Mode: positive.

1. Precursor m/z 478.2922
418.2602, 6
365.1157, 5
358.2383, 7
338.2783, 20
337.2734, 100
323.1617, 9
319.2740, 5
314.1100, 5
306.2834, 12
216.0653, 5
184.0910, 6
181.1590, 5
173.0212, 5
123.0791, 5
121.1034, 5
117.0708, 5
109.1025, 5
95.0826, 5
Level 3: LPE 18:2 | C23H44NO7P | [M+H]+. The chain is known only by its carbons and double bonds. tR 6.4 min.

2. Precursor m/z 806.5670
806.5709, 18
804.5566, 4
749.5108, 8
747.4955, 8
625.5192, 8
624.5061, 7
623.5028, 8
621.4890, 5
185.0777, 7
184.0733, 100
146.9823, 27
Likely formula C46H80NO8P ([M+H]+, ion C46H81NO8P+). Likely class: Glycerophospholipids. tR 9.9 min.

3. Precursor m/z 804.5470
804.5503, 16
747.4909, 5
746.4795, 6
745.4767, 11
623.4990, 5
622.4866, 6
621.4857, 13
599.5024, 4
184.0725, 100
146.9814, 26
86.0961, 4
The ion is C44H80NNaO8P+. Likely class: Glycerophospholipids. tR 8.8 min.

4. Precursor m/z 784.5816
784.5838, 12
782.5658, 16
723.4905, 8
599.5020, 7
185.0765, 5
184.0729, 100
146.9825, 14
Likely formula C44H82NO8P ([M+H]+, ion C44H83NO8P+). Likely class: Glycerophospholipids. tR 6.9 min.

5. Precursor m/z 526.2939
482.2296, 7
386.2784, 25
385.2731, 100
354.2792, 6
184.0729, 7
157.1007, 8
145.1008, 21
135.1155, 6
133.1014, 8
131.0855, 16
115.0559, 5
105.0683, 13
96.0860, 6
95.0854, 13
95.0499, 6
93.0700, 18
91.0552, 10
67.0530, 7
The ion is C27H45NO7P+. Likely class: Glycerophospholipids. tR 6.3 min.

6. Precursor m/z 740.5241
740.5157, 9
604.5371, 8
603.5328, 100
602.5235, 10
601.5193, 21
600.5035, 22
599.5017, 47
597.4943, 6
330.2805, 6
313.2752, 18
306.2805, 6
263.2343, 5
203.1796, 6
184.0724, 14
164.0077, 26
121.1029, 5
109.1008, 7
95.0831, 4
The ion is C41H75NO8P+. Likely class: Glycerophospholipids. tR 8.8 min.

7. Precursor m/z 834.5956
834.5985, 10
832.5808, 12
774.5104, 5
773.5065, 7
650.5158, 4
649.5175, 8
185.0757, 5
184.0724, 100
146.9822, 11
Lipid PC 40:6 (C48H84NO8P, [M+H]+); chains and positions are not fixed. tR 9.5 min.

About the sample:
Instrument: impact
Sample metadata: run type: medium control; time: 72 h; setting: static 24-well plate, 37 C; medium: Winstanley artificial sputum medium
Study: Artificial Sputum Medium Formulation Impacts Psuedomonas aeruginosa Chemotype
Tags: artificial sputum medium, ASM, Biofilm
